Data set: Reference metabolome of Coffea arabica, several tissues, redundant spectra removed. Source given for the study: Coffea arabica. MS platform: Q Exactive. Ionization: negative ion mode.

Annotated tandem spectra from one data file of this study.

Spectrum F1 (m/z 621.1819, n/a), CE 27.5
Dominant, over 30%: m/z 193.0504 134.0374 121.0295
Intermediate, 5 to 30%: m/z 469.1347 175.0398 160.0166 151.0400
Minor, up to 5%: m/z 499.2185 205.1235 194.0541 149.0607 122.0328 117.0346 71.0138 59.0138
Likely formula C29H34O15 ([M-H]-, ion C29H33O15-). Likely class: Cinnamic acids and derivatives.
Fragment ions: m/z 469.1347 C21H25O12-; m/z 193.0504 C10H9O4-; m/z 175.0398 C10H7O3-; m/z 151.0400 C8H7O3-; m/z 149.0607 C9H9O2-; m/z 134.0374 C8H6O2-•; m/z 121.0295 C7H5O2-; m/z 59.0138 C2H3O2-

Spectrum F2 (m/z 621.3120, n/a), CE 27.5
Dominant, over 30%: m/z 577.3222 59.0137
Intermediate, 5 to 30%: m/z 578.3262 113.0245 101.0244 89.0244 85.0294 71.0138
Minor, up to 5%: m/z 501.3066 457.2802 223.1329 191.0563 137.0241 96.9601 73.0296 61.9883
Likely formula C29H50O14 ([M-H]-, ion C29H49O14-). Likely class: Prenol lipids.
Fragment ions: m/z 577.3222 C28H49O12-; m/z 457.2802 C24H41O8-; m/z 137.0241 C7H5O3-; m/z 113.0245 C5H5O3-; m/z 101.0244 C4H5O3-; m/z 89.0244 C3H5O3-; m/z 85.0294 C4H5O2-; m/z 71.0138 C3H3O2-; m/z 59.0137 C2H3O2-

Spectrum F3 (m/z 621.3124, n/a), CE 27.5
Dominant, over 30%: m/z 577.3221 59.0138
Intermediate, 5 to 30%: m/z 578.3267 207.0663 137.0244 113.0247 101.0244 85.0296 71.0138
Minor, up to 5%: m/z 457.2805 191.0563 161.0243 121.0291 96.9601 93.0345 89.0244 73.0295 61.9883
Likely formula C29H50O14 ([M-H]-, ion C29H49O14-). Likely class: Prenol lipids.
Fragment ions: m/z 577.3221 C28H49O12-; m/z 207.0663 C11H11O4-; m/z 137.0244 C7H5O3-; m/z 113.0247 C5H5O3-; m/z 101.0244 C4H5O3-; m/z 93.0345 C6H5O-; m/z 89.0244 C3H5O3-; m/z 85.0296 C4H5O2-; m/z 71.0138 C3H3O2-; m/z 59.0138 C2H3O2-

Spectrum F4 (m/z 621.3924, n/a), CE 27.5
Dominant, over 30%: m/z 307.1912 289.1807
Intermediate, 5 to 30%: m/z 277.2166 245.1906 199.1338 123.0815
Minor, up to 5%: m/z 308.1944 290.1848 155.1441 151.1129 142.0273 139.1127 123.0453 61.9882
No annotation.

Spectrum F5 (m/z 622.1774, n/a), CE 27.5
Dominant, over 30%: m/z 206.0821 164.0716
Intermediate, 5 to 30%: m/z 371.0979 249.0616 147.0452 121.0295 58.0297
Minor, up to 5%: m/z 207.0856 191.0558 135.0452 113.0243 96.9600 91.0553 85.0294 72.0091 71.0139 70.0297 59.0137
Unknown.

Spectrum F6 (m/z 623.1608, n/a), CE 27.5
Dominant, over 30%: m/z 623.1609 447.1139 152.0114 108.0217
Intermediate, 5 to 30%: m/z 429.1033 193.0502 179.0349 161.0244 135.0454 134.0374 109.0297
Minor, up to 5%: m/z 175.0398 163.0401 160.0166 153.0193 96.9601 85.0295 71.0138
Likely formula C28H32O16 ([M-H]-, ion C28H31O16-).
Fragment ions: m/z 623.1609 C28H31O16- (precursor); m/z 447.1139 C18H23O13-; m/z 429.1033 C18H21O12-; m/z 193.0502 C10H9O4-; m/z 179.0349 C9H7O4-; m/z 163.0401 C9H7O3-; m/z 161.0244 C9H5O3-; m/z 153.0193 C7H5O4-; m/z 152.0114 C7H4O4-•; m/z 135.0454 C8H7O2-; m/z 134.0374 C8H6O2-•; m/z 109.0297 C6H5O2-; m/z 108.0217 C6H4O2-•

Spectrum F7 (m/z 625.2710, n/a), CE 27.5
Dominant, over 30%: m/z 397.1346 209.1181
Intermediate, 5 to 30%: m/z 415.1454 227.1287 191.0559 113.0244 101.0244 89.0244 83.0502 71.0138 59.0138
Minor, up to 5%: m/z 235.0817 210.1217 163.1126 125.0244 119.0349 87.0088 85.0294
Composition C27H45O16-; not identified further.
Fragment ions: m/z 415.1454 C15H27O13-; m/z 397.1346 C15H25O12-; m/z 227.1287 C12H19O4-; m/z 209.1181 C12H17O3-; m/z 191.0559 C7H11O6-; m/z 163.1126 C11H15O-; m/z 125.0244 C6H5O3-; m/z 119.0349 C4H7O4-; m/z 113.0244 C5H5O3-; m/z 101.0244 C4H5O3-; m/z 89.0244 C3H5O3-; m/z 85.0294 C4H5O2-; m/z 83.0502 C5H7O-; m/z 71.0138 C3H3O2-; m/z 59.0138 C2H3O2-

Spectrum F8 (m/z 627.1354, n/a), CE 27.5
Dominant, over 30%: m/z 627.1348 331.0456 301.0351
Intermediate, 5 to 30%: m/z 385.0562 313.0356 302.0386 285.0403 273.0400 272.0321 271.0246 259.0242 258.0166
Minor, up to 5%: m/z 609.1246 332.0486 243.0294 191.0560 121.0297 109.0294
Likely formula C30H28O15 ([M-H]-, ion C30H27O15-). Likely class: Benzopyrans.
Possible structures for C30H28O15 [M-H]- (probability): COc1cc(C=CC(=O)OCC2OC(c3c(O)cc4oc5cc(O)c(O)cc5c(=O)c4c3O)C(O)C(O)C2O)cc(OC)c1O (in silico), p=0.23; none of these, p=0.77
Fragment ions: m/z 627.1348 C30H27O15- (precursor); m/z 609.1246 C30H25O14-; m/z 385.0562 C19H13O9-; m/z 331.0456 C16H11O8-; m/z 313.0356 C16H9O7-; m/z 301.0351 C15H9O7-; m/z 285.0403 C15H9O6-; m/z 273.0400 C14H9O6-; m/z 109.0294 C6H5O2-

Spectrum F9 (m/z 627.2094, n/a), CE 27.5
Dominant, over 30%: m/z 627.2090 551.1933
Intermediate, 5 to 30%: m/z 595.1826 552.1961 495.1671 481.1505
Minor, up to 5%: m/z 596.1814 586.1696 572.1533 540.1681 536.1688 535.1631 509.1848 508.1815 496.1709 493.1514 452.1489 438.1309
No annotation.

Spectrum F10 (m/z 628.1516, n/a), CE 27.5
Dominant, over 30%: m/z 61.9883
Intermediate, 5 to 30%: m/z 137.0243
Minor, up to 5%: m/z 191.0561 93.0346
The ion is best explained as C26H30NO17-.
Fragment ions: m/z 137.0243 C7H5O3-

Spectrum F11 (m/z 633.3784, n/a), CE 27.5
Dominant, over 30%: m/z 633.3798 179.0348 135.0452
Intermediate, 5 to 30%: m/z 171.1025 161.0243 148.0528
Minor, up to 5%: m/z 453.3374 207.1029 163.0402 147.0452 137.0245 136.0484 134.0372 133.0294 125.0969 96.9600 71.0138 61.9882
Likely formula C39H54O7 ([M-H]-, ion C39H53O7-).
Possible structures for C39H54O7 [M-H]- (probability): Myriceric acid B, CC1(C)CCC2(C(=O)O)CCC3(COC(=O)C=Cc4ccc(O)c(O)c4)C(=CCC4C5(C)CCC(O)C(C)(C)C5CCC43C)C2C1, p=0.12; 2-O-caffeoyl maslinic acid, CC1(C)CCC2(C(=O)O)CCC3(C)C(=CCC4C5(C)CC(OC(=O)C=Cc6ccc(O)c(O)c6)C(O)C(C)(C)C5CCC43C)C2C1, p=0.05; CC1CCC2(C(=O)O)CCC3(COC(=O)C=Cc4ccc(O)c(O)c4)C(=CCC4C5(C)CCC(O)C(C)(C)C5CCC43C)C2C1C (in silico), p=0.03; none of these, p=0.80
Fragment ions: m/z 633.3798 C39H53O7- (precursor); m/z 453.3374 C30H45O3-; m/z 179.0348 C9H7O4-; m/z 171.1025 C9H15O3-; m/z 161.0243 C9H5O3-; m/z 148.0528 C9H8O2-•; m/z 135.0452 C8H7O2-; m/z 133.0294 C8H5O2-; m/z 71.0138 C3H3O2-

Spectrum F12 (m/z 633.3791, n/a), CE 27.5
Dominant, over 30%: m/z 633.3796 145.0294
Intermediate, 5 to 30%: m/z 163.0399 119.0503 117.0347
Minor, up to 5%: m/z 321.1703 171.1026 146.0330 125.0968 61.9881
Likely formula C39H54O7 ([M-H]-, ion C39H53O7-).
Possible structures for C39H54O7 [M-H]- (probability): 3-O-trans-p-coumaroyltormentic acid, CC1CCC2(C(=O)O)CCC3(C)C(=CCC4C5(C)CC(O)C(OC(=O)C=Cc6ccc(O)cc6)C(C)(C)C5CCC43C)C2C1(C)O, p=0.18; 3-O-Coumaroylarjunolic acid, CC1(C)CCC2(C(=O)O)CCC3(C)C(=CCC4C5(C)CC(O)C(OC(=O)C=Cc6ccc(O)cc6)C(C)(CO)C5CCC43C)C2C1, p=0.04; CC12C=C3CC(=O)C4C(C)(COC(=O)C=Cc5ccc(O)cc5)C(O)CCC4(C)C3CCC1C1(C)CCC(O)C(C)(CO)C1CC2, p=0.03; none of these, p=0.75
Fragment ions: m/z 633.3796 C39H53O7- (precursor); m/z 163.0399 C9H7O3-; m/z 145.0294 C9H5O2-; m/z 119.0503 C8H7O-; m/z 117.0347 C8H5O-

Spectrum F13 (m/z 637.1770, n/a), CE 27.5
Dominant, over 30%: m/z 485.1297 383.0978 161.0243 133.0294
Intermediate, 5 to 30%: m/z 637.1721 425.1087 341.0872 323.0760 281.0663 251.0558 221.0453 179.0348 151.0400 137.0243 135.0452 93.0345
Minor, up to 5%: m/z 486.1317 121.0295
Likely formula C29H34O16 ([M-H]-, ion C29H33O16-).
Fragment ions: m/z 637.1721 C29H33O16- (precursor); m/z 485.1297 C21H25O13-; m/z 425.1087 C19H21O11-; m/z 383.0978 C17H19O10-; m/z 281.0663 C13H13O7-; m/z 251.0558 C12H11O6-; m/z 221.0453 C11H9O5-; m/z 179.0348 C9H7O4-; m/z 161.0243 C9H5O3-; m/z 151.0400 C8H7O3-; m/z 137.0243 C7H5O3-; m/z 135.0452 C8H7O2-; m/z 133.0294 C8H5O2-; m/z 121.0295 C7H5O2-; m/z 93.0345 C6H5O-

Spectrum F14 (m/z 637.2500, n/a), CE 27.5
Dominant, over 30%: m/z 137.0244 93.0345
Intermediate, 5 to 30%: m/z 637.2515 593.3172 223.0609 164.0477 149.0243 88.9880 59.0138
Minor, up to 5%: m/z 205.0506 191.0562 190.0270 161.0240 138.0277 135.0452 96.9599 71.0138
Likely formula C31H42O14 ([M-H]-, ion C31H41O14-).
Fragment ions: m/z 637.2515 C31H41O14- (precursor); m/z 223.0609 C11H11O5-; m/z 205.0506 C11H9O4-; m/z 164.0477 C9H8O3-•; m/z 149.0243 C8H5O3-; m/z 137.0244 C7H5O3-; m/z 93.0345 C6H5O-; m/z 88.9880 C2HO4-; m/z 59.0138 C2H3O2-

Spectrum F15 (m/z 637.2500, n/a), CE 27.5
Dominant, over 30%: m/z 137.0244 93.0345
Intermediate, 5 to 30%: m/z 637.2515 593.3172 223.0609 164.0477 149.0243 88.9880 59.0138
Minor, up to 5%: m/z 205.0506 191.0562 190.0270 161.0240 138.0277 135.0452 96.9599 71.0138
Likely formula C31H42O14 ([M-H]-, ion C31H41O14-).
Fragment ions: m/z 637.2515 C31H41O14- (precursor); m/z 223.0609 C11H11O5-; m/z 205.0506 C11H9O4-; m/z 164.0477 C9H8O3-•; m/z 149.0243 C8H5O3-; m/z 137.0244 C7H5O3-; m/z 93.0345 C6H5O-; m/z 88.9880 C2HO4-; m/z 59.0138 C2H3O2-

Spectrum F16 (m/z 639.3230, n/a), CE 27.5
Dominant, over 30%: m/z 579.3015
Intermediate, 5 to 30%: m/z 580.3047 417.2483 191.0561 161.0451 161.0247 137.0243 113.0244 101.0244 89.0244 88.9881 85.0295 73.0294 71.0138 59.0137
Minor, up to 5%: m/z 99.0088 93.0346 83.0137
Composition C29H51O15-; not identified further.
Fragment ions: m/z 579.3015 C27H47O13-; m/z 191.0561 C7H11O6-; m/z 161.0451 C6H9O5-; m/z 161.0247 C9H5O3-; m/z 137.0243 C7H5O3-; m/z 113.0244 C5H5O3-; m/z 101.0244 C4H5O3-; m/z 99.0088 C4H3O3-; m/z 89.0244 C3H5O3-; m/z 88.9881 C2HO4-; m/z 85.0295 C4H5O2-; m/z 83.0137 C4H3O2-; m/z 73.0294 C3H5O2-; m/z 71.0138 C3H3O2-; m/z 59.0137 C2H3O2-

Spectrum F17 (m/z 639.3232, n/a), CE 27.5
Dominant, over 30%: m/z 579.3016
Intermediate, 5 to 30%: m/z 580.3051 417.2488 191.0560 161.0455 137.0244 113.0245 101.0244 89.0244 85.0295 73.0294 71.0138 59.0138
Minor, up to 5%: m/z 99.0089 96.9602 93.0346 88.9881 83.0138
Composition C29H51O15-; not identified further.
Fragment ions: m/z 579.3016 C27H47O13-; m/z 417.2488 C21H37O8-; m/z 191.0560 C7H11O6-; m/z 161.0455 C6H9O5-; m/z 137.0244 C7H5O3-; m/z 113.0245 C5H5O3-; m/z 101.0244 C4H5O3-; m/z 93.0346 C6H5O-; m/z 89.0244 C3H5O3-; m/z 85.0295 C4H5O2-; m/z 83.0138 C4H3O2-; m/z 73.0294 C3H5O2-; m/z 71.0138 C3H3O2-; m/z 59.0138 C2H3O2-

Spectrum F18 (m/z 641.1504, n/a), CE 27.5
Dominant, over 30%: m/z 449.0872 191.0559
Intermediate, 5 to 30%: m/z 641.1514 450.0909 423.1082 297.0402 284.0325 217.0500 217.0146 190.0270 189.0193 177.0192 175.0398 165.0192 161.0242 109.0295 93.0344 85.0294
Composition C31H29O15-; not identified further.
Fragment ions: m/z 641.1514 C31H29O15- (precursor); m/z 449.0872 C24H17O9-; m/z 423.1082 C23H19O8-; m/z 297.0402 C16H9O6-; m/z 191.0559 C7H11O6-; m/z 177.0192 C9H5O4-; m/z 175.0398 C10H7O3-; m/z 165.0192 C8H5O4-; m/z 161.0242 C9H5O3-; m/z 109.0295 C6H5O2-; m/z 93.0344 C6H5O-; m/z 85.0294 C4H5O2-

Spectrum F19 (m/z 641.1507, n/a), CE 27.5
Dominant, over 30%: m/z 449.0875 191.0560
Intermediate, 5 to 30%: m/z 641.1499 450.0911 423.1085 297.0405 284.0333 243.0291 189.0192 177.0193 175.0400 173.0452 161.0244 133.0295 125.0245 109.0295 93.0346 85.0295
Composition C31H29O15-; not identified further.
Fragment ions: m/z 641.1499 C31H29O15- (precursor); m/z 449.0875 C24H17O9-; m/z 423.1085 C23H19O8-; m/z 297.0405 C16H9O6-; m/z 191.0560 C7H11O6-; m/z 177.0193 C9H5O4-; m/z 175.0400 C10H7O3-; m/z 173.0452 C7H9O5-; m/z 161.0244 C9H5O3-; m/z 133.0295 C8H5O2-; m/z 125.0245 C6H5O3-; m/z 109.0295 C6H5O2-; m/z 93.0346 C6H5O-; m/z 85.0295 C4H5O2-

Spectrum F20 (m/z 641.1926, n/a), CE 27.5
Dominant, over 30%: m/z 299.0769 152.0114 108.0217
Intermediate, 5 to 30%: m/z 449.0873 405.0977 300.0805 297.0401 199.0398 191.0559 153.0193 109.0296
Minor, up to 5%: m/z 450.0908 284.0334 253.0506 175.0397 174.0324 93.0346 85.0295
Unassigned.

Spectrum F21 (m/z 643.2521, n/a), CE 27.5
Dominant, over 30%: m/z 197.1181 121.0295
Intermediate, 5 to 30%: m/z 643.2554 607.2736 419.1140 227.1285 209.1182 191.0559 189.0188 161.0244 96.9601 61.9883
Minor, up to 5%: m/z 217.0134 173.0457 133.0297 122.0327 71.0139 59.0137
Not annotated.

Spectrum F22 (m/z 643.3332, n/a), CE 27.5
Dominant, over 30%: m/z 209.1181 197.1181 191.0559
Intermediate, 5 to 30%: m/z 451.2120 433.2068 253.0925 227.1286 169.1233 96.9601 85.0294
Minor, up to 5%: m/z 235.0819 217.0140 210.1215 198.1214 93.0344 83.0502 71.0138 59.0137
Composition C32H51O13-; not identified further.
Fragment ions: m/z 253.0925 C9H17O8-; m/z 227.1286 C12H19O4-; m/z 209.1181 C12H17O3-; m/z 197.1181 C11H17O3-; m/z 191.0559 C7H11O6-; m/z 169.1233 C10H17O2-; m/z 85.0294 C4H5O2-; m/z 83.0502 C5H7O-

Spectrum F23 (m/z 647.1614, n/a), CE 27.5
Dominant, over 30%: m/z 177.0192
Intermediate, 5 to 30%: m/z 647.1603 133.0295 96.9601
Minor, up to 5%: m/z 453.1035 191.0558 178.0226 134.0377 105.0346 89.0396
Not annotated.

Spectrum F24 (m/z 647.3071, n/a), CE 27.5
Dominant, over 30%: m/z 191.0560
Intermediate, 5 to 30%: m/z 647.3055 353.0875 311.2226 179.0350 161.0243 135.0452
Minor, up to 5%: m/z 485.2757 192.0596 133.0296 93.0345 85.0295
Likely formula C34H48O12 ([M-H]-, ion C34H47O12-). Likely class: Organooxygen compounds.
Fragment ions: m/z 647.3055 C34H47O12- (precursor); m/z 353.0875 C16H17O9-; m/z 311.2226 C18H31O4-; m/z 191.0560 C7H11O6-; m/z 179.0350 C9H7O4-; m/z 161.0243 C9H5O3-; m/z 135.0452 C8H7O2-; m/z 85.0295 C4H5O2-

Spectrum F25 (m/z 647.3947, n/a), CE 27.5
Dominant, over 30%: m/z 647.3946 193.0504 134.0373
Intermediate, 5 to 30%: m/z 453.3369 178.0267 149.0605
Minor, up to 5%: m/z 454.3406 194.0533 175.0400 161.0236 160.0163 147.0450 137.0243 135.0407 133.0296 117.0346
Composition C40H55O7-; not identified further.
Fragment ions: m/z 647.3946 C40H55O7- (precursor); m/z 453.3369 C30H45O3-; m/z 193.0504 C10H9O4-; m/z 149.0605 C9H9O2-; m/z 134.0373 C8H6O2-•; m/z 117.0346 C8H5O-

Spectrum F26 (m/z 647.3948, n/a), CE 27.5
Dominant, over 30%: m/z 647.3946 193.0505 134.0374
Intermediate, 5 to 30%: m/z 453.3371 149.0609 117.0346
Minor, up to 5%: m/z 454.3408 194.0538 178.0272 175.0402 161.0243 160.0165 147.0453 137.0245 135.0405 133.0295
Composition C40H55O7-; not identified further. Likely class: Prenol lipids.
Fragment ions: m/z 647.3946 C40H55O7- (precursor); m/z 453.3371 C30H45O3-; m/z 193.0505 C10H9O4-; m/z 149.0609 C9H9O2-; m/z 134.0374 C8H6O2-•; m/z 117.0346 C8H5O-

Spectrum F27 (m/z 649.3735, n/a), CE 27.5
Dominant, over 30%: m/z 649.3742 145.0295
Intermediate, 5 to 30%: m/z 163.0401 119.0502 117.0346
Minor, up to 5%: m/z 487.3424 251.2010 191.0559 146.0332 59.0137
Likely formula C39H54O8 ([M-H]-, ion C39H53O8-).
Fragment ions: m/z 649.3742 C39H53O8- (precursor); m/z 191.0559 C7H11O6-; m/z 163.0401 C9H7O3-; m/z 145.0295 C9H5O2-; m/z 119.0502 C8H7O-; m/z 117.0346 C8H5O-

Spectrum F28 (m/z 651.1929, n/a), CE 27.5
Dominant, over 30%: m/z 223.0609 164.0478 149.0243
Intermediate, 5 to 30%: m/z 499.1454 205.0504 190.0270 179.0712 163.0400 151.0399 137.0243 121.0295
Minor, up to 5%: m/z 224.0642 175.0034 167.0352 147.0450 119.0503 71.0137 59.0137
Likely formula C30H36O16 ([M-H]-, ion C30H35O16-).
Fragment ions: m/z 499.1454 C22H27O13-; m/z 223.0609 C11H11O5-; m/z 205.0504 C11H9O4-; m/z 190.0270 C10H6O4-•; m/z 179.0712 C10H11O3-; m/z 164.0478 C9H8O3-•; m/z 163.0400 C9H7O3-; m/z 151.0399 C8H7O3-; m/z 149.0243 C8H5O3-; m/z 137.0243 C7H5O3-; m/z 121.0295 C7H5O2-; m/z 119.0503 C8H7O-

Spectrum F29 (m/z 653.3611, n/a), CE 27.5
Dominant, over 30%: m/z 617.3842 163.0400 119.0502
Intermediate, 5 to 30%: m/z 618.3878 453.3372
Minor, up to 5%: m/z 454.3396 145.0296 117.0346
Likely formula C39H54O6 ([M+Cl]-, ion C39H54ClO6-).
Fragment ions: m/z 617.3842 C39H53O6-; m/z 163.0400 C9H7O3-; m/z 119.0502 C8H7O-
